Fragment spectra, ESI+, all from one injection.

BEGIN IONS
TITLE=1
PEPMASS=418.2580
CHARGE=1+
74.0596 17 C3H8NO+
117.0902 5 C6H13O2+
135.0799 60 C9H11O+
136.1111 4
157.1004 4
161.0959 7 C11H13O+
171.1157 5 C13H15+
173.0951 16 C12H13O+
191.1056 6 C12H15O2+
208.1326 15 C12H18NO2+
209.1164 51 C12H17O3+
251.1631 32 C15H23O3+
340.1918 4
344.1513 5
345.1846 4
358.1683 7
358.2000 6 C21H28NO4+ (C3H8O lost)
364.2623 17
368.1467 4
368.1859 4
372.1786 4
376.2101 100 C21H30NO5+ (C3H6 lost)
386.1015 10
386.1529 8
386.2691 8
400.1726 9
400.2406 9
418.2574 87 precursor
END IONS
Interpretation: Likely formula C24H35NO5 ([M+H]+, ion C24H36NO5+). Likely class: Benzene and substituted derivatives. RT 6.3 min.
Ranked candidates for C24H35NO5 [M+H]+: CC(C)OCC(O)COc1ccc(C(C)(C)c2ccc(OCC(O)CN)cc2)cc1 (in silico) 0.14 | something else 0.86

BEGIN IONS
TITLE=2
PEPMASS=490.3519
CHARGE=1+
70.0653 2
110.0968 3
140.1071 3
161.1325 3
165.0915 4
178.1226 3
255.2108 5
273.2201 25 C19H29O+
383.2934 19 C26H39O2+
401.3065 3
412.3192 21 C27H42NO2+ (C2H6O3 lost)
430.3298 100 C27H44NO3+ (C2H4O2 lost)
458.1757 2
472.3437 19
490.3490 39 precursor
END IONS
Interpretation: Likely formula C29H47NO5 ([M+H]+, ion C29H48NO5+). Likely class: Steroids and steroid derivatives. RT 6.3 min.
Ranked candidates for C29H47NO5 [M+H]+: CC(=O)OC1CC(CO)CNC12OC1CC3C4CCC5CC(O)CCC5(C)C4CCC3(C)C1C2C (in silico) 0.17 | something else 0.83

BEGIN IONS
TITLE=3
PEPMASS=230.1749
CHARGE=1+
135.1165 16 C10H15+ (C2H9NO3 lost)
153.1271 26 C10H17O+ (C2H7NO2 lost)
170.1038 13
198.1483 100 C11H20NO2+ (CH4O lost)
202.0862 22
202.1297 17
215.0847 40
END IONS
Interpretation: The ion is C12H24NO3+. RT 6.5 min.

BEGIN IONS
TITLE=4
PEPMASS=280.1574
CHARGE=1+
71.0851 7 C5H11+
81.0693 5 C6H9+
85.1007 4 C6H13+
95.0849 6 C7H11+
126.0213 100 C2H8NO3S+
137.1317 2
155.1424 8 C10H19O+
236.0232 2
248.0919 3
248.1267 3
260.0256 2
262.0882 2
END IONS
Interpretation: Likely formula C12H25NO4S ([M+H]+, ion C12H26NO4S+). Likely class: Fatty Acyls. RT 6.5 min.

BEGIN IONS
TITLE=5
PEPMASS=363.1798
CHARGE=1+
213.1253 4
225.1272 5 C16H17O+
229.1207 5 C15H17O2+
239.1059 4
243.1011 5 C15H15O3+
243.1366 7 C16H19O2+
257.1156 6 C16H17O3+
257.1528 7 C17H21O2+
261.1091 4
267.1365 5 C18H19O2+ (C2H8O4 lost)
271.0946 5
271.1317 7 C17H19O3+ (C3H8O3 lost)
271.1687 5 C18H23O2+ (C2H4O4 lost)
285.1121 6
285.1482 13 C18H21O3+ (C2H6O3 lost)
289.1436 4
299.1634 10 C19H23O3+ (CH2O2 + H2O lost)
303.1190 10
303.1595 9
313.1433 6
317.1400 5
317.1739 11 C19H25O4+ (CH2O2 lost)
327.1591 7
331.1218 8
331.1523 9 C19H23O5+ (CH4O lost)
345.1339 6
345.1687 16 C20H25O5+ (H2O lost)
363.1783 100 precursor
END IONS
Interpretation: Likely formula C20H26O6 ([M+H]+, ion C20H27O6+). RT 6.5 min.

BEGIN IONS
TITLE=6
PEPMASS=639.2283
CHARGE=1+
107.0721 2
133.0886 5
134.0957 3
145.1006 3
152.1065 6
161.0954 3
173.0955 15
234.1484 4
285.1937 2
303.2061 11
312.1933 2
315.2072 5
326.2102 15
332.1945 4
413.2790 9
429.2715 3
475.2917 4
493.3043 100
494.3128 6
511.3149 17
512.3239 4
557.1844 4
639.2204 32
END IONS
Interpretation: No annotation. RT 6.6 min.

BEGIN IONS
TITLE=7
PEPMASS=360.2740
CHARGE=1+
81.0696 2
95.0850 10 C7H11+
98.0959 3
99.0797 3
123.0799 9 C8H11O+
135.1162 5 C10H15+
140.1066 44 C8H14NO+
153.1269 3
154.1226 4
155.1063 21 C9H15O2+
158.1171 100 C8H16NO2+
172.1327 69 C9H18NO2+
173.1167 5 C9H17O3+
176.1275 6 C8H18NO3+
190.1432 91 C9H20NO3+
300.1262 3
300.1611 4
314.1792 2
324.2522 61 C19H34NO3+ (2 H2O lost)
328.1192 3
328.1548 6
342.1351 2
342.1717 5
342.2629 75 C19H36NO4+ (H2O lost)
END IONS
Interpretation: Likely formula C19H37NO5 ([M+H]+, ion C19H38NO5+). RT 6.7 min.

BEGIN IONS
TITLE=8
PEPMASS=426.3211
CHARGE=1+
88.0389 4 C3H6NO2+
95.0852 2 C7H11+
107.0851 2 C8H11+
109.1007 3 C8H13+
121.1007 2 C9H13+
135.1161 2 C10H15+
137.0957 14 C9H13O+
138.0989 2
155.1060 2 C9H15O2+
163.1114 2 C11H15O+
170.1171 7 C9H16NO2+
254.2111 6 C15H28NO2+
266.2114 3
292.2266 2 C18H30NO2+
330.2783 5 C22H36NO+ (C2H8O4 lost)
346.3097 2 C23H40NO+ (CH4O4 lost)
348.2891 11 C22H38NO2+ (C2H6O3 lost)
349.2927 3
364.3204 2 C23H42NO2+ (CH2O3 lost)
366.2992 16 C22H40NO3+ (C2H4O2 lost)
367.3027 6
372.2891 5 C24H38NO2+ (3 H2O lost)
373.2911 2
390.2991 5 C24H40NO3+ (2 H2O lost)
391.3017 3
408.3099 19 C24H42NO4+ (H2O lost)
409.3134 7
426.3208 100 precursor
END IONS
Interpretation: Likely formula C24H43NO5 ([M+H]+, ion C24H44NO5+). RT 6.7 min.

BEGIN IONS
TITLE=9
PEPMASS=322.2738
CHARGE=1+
69.0700 7 C5H9+
101.0595 5 C5H9O2+
118.0857 12 C5H12NO2+
130.0861 9 C6H12NO2+
166.1590 4 C11H20N+
184.1329 15 C10H18NO2+
186.1481 15 C10H20NO2+
198.1473 8 C11H20NO2+
252.1948 16 C15H26NO2+ (C5H10 lost)
254.2107 43 C15H28NO2+ (C5H8 lost)
322.2730 100 precursor
END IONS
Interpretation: Likely formula C20H35NO2 ([M+H]+, ion C20H36NO2+). RT 6.7 min.

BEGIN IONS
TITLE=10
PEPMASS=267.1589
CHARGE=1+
97.0643 10 C6H9O+
119.0846 3
129.0903 7 C7H13O2+
139.0746 4
151.0744 3
151.1114 2
161.0954 3
165.0909 3
175.0750 3
175.1113 3
189.0909 3
189.1265 7 C13H17O+ (C2H6O3 lost)
193.0870 3
193.1217 23 C12H17O2+ (C3H6O2 lost)
207.1013 9 C12H15O3+ (C3H8O lost)
207.1373 72 C13H19O2+ (C2H4O2 lost)
211.1114 3
217.1216 24 C14H17O2+ (CH6O2 lost)
221.1358 3
225.0919 4
225.1279 4
235.0959 7
235.1321 100 C14H19O3+ (CH4O lost)
239.1056 6
239.1431 5
249.0917 4
249.1478 4
267.1583 54 precursor
END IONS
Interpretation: The ion is C15H23O4+. RT 6.9 min.

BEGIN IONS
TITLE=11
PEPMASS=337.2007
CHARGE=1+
97.0280 7 C5H5O2+
129.0542 3 C6H9O3+
151.0750 14 C9H11O2+
161.0955 1
179.1057 1
189.1270 4 C13H17O+
207.1375 6 C13H19O2+
209.1528 2
217.1223 1
231.1006 1
235.1323 57 C14H19O3+
249.1107 2
281.1366 1
287.1633 2 C18H23O3+ (CH6O2 lost)
305.1362 3
305.1734 9 C18H25O4+ (CH4O lost)
319.1893 4 C19H27O4+ (H2O lost)
337.1998 100 precursor
END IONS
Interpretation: The ion is C19H29O5+. RT 6.9 min.

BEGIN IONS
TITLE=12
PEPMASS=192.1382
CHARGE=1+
100.0753 2 C5H10NO+ (C7H8 lost)
119.0487 26 C8H7O+ (C4H11N lost)
164.1142 1
192.1375 100 precursor
END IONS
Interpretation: The ion is C12H18NO+. RT 6.9 min.

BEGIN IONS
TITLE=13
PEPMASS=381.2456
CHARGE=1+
81.0695 4 C6H9+
93.0694 4 C7H9+
95.0850 4 C7H11+
105.0695 3 C8H9+
107.0852 3 C8H11+
121.0644 4 C8H9O+
121.1008 7 C9H13+
123.0801 3 C8H11O+
125.0957 2 C8H13O+
133.1008 4 C10H13+
135.1165 2 C10H15+
139.1115 7 C9H15O+
145.1007 2 C11H13+
147.0800 3 C10H11O+
161.1320 5 C12H17+
167.1425 3 C11H19O+
177.1270 16 C12H17O+
179.1426 2 C12H19O+
187.1476 4 C14H19+
189.1271 3 C13H17O+
191.1426 4 C13H19O+
197.1539 5
205.1582 8 C14H21O+
217.1215 3 C14H17O2+
297.2210 3 C21H29O+ (CH8O2S lost)
315.2309 8 C21H31O2+ (CH6OS lost)
333.2420 3 C21H33O3+ (CH4S lost)
381.2448 100 precursor
END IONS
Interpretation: Level 4: C22H37O3S+. RT 6.9 min.

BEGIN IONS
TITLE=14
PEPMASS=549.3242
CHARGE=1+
89.0597 2 C4H9O2+
95.0489 2 C6H7O+
109.0646 3 C7H9O+
109.1011 3 C8H13+
117.0542 8 C5H9O3+
121.1009 2 C9H13+
133.1015 3 C10H13+
135.0796 3 C9H11O+
137.0953 2 C9H13O+
151.0752 2 C9H11O2+
161.0957 3 C11H13O+
163.0748 3 C10H11O2+
165.0905 3 C10H13O2+
175.1115 2 C12H15O+
203.1060 2 C13H15O2+
205.1225 2 C13H17O2+
229.1220 2 C15H17O2+
231.1016 2 C14H15O3+
231.1387 3
232.1415 4
233.1154 2 C14H17O3+
421.2192 4
468.9742 3
505.2420 4
513.3365 6
517.2034 4
531.2295 4
549.3204 100 precursor
END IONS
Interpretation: Likely formula C25H50O11 ([M+Na]+, ion C25H50NaO11+). Another ion of the same compound would help confirm this. RT 6.9 min.

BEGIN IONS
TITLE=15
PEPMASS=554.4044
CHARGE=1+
117.0537 2
121.1007 2 C9H13+
156.1013 10 C8H14NO2+
184.0719 2
195.1361 2
198.1476 2 C11H20NO2+
238.1793 5 C14H24NO2+
240.1576 3 C13H22NO3+
266.2099 2 C16H28NO2+
284.2211 6 C16H30NO3+
294.2055 5 C17H28NO3+
306.2424 2
312.2157 29 C17H30NO4+
324.2498 3
444.3470 6
462.3562 9 C28H48NO4+ (C3H8O3 lost)
480.3651 14 C28H50NO5+ (C3H6O2 lost)
500.3708 7 C31H50NO4+ (3 H2O lost)
518.3810 31 C31H52NO5+ (2 H2O lost)
536.3921 48 C31H54NO6+ (H2O lost)
554.4037 100 precursor
END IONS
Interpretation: Likely formula C31H55NO7 ([M+H]+, ion C31H56NO7+). RT 7.3 min.

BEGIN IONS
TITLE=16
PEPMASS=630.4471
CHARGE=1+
98.0960 13 C6H12N+
124.1117 6 C8H14N+
138.0900 2
150.1264 2
168.1376 14 C10H18NO+
195.2428 2
212.1638 3 C12H22NO2+
232.1279 3 C9H18N3O4+
253.7923 2
258.1855 9
276.1953 10 C17H26NO2+
286.1783 4 C18H24NO2+
291.2397 5
301.7981 2
304.1896 8 C18H26NO3+
309.2507 4
329.0324 2
349.3816 2
414.1281 2
471.3173 3
497.3296 3
515.3386 4
553.8428 2
567.9893 2
594.4269 19
612.4349 65 C36H58N3O5+ (H2O lost)
621.8574 2
630.4463 100 precursor
END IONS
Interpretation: The ion is C36H60N3O6+. RT 7.5 min.

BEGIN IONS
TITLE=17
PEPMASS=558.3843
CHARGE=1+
73.0645 4 C4H9O+
81.0692 9 C6H9+
87.0434 5 C4H7O2+
89.0592 62 C4H9O2+
95.0848 5 C7H11+
97.0641 6 C6H9O+
97.1006 5 C7H13+
99.0433 4 C5H7O2+
107.0699 5 C4H11O3+
111.1162 6 C8H15+
112.1115 11
117.0536 4
117.0904 5 C6H13O2+
121.1008 22 C9H13+
131.0697 5 C6H11O3+
133.0854 59 C6H13O3+
137.0950 4
139.1113 100 C9H15O+
171.1375 28 C10H19O2+
177.1116 18 C8H17O4+
183.1374 52 C11H19O2+
201.1479 6 C11H21O3+
215.1267 12 C11H19O4+
215.1623 4
245.1740 7 C13H25O4+
332.2926 8
522.2629 3
540.2484 3
END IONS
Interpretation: Likely formula C26H52O11 ([M+NH4]+, ion C26H56NO11+). Likely class: Fatty Acyls. RT 7.5 min.
Ranked candidates for C26H52O11 [M+NH4]+: COC(=O)CCCCCCCCOCCOCCOCCOCCOCCOCCOCCOCCO (in silico) 0.14 | something else 0.86

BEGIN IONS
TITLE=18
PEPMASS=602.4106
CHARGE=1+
65.9739 4
75.8731 4
78.0678 4
87.0441 5 C4H7O2+
88.0509 4
89.0592 50 C4H9O2+
95.0858 6 C7H11+
97.1012 5 C7H13+
99.9944 4
100.8844 5
117.0906 8 C6H13O2+
121.1007 23 C9H13+
125.8755 4
128.9990 4
133.0856 55 C6H13O3+
136.1721 4
139.1113 100 C9H15O+
171.1375 22 C10H19O2+
177.1119 17 C8H17O4+
183.1374 46 C11H19O2+
186.1161 4
215.1283 9
228.9595 5
245.1740 5 C13H25O4+
399.4442 4
491.5845 5
500.1403 5
530.1812 4
END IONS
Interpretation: Likely formula C28H56O12 ([M+NH4]+, ion C28H60NO12+). Likely class: Fatty Acyls. RT 7.6 min.

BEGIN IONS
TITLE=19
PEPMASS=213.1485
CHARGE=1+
57.0685 15
57.0713 6
121.1005 3
125.0591 3
127.0748 79 C7H11O2+ (C5H10O lost)
139.0748 11 C8H11O2+ (C4H10O lost)
139.1114 4
143.0837 3
149.1318 3
153.1267 3
157.1006 9
167.1423 4
171.0096 3
171.0798 5
171.1163 9
171.1368 6 C10H19O2+ (C2H2O lost)
177.1268 3
185.0586 3
185.0953 13
185.1315 6
195.1373 100 C12H19O2+ (H2O lost)
198.1030 3
213.1476 43 precursor
END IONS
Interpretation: The ion is C12H21O3+. RT 7.6 min.

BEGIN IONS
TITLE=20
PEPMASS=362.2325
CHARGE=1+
88.0389 4 C3H6NO2+
91.0538 5 C7H7+
105.0696 2
129.0694 6 C10H9+
133.0645 3
135.1163 5 C10H15+
157.0641 2
174.0909 38 C11H12NO+
175.0749 8 C11H11O2+
192.1014 91 C11H14NO2+
210.1120 100 C11H16NO3+
344.2213 13 C21H30NO3+ (H2O lost)
362.2351 10 precursor
END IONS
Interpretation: Likely formula C21H31NO4 ([M+H]+, ion C21H32NO4+). RT 8.1 min.

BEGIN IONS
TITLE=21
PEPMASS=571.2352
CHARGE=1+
81.0330 7 C5H5O+
93.0696 10 C7H9+
95.0487 9 C6H7O+
109.0645 9 C7H9O+
119.0853 5 C9H11+
131.0851 7 C10H11+
133.1007 8 C10H13+
135.0798 8 C9H11O+
149.0958 8 C10H13O+
151.0743 7 C9H11O2+
161.0954 8 C11H13O+
165.0905 6 C10H13O2+
175.1110 8 C12H15O+
195.0626 16 C8H12NaO4+
203.1066 11 C13H15O2+
209.0779 26 C9H14NaO4+
213.0721 16 C8H14NaO5+
281.0988 45 C12H18NaO6+
295.1143 78 C13H20NaO6+
299.1086 55 C12H20NaO7+
367.1326 13
381.1507 100 C17H26NaO8+
385.1462 63 C16H26NaO9+
467.1889 43 C23H31O10+
471.1826 21 C20H32NaO11+
473.3008 11
553.2473 9
553.3162 10
END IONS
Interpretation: Likely formula C25H40O13 ([M+Na]+, ion C25H40NaO13+). RT 8.2 min.
Ranked candidates for C25H40O13 [M+Na]+: COC(=O)CC(C)OC(=O)CC(C)OC(=O)CC(C)OC(=O)CC(C)OC(=O)CC(C)OC(=O)CC(C)O (in silico) 0.18 | CCC(O)C(=O)OC(CC)C(=O)OC(CC)C(=O)OC(CC)C(=O)OC(CC)C(=O)OC(CC)C(=O)OC 0.04 | something else 0.78

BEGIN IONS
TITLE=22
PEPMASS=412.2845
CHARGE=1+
81.0693 5 C6H9+
95.0849 7 C7H11+
96.0803 46 C6H10N+
107.0851 6 C8H11+
108.0799 5 C7H10N+
112.0752 29 C6H10NO+
119.0854 7 C9H11+
121.0638 6 C8H9O+
121.1006 5 C9H13+
124.0750 7 C7H10NO+
126.0904 5 C7H12NO+
133.1009 5 C10H13+
136.0750 9 C8H10NO+
145.1010 7 C11H13+
147.1161 7 C11H15+
152.0704 6 C8H10NO2+
157.1006 6 C12H13+
159.1161 6 C12H15+
175.1099 5
188.1064 7 C12H14NO+
204.1010 16 C12H14NO2+
269.1888 11 C19H25O+
271.2262 7 C16H31O3+
283.2064 6
376.2608 5
377.2713 7
394.2727 19 C26H36NO2+ (H2O lost)
412.2834 100 precursor
END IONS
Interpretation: The ion is C26H38NO3+. RT 8.2 min.

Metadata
Source given for the study: environmental samples
MS platform: LTQ Orbitrap Elite
Sample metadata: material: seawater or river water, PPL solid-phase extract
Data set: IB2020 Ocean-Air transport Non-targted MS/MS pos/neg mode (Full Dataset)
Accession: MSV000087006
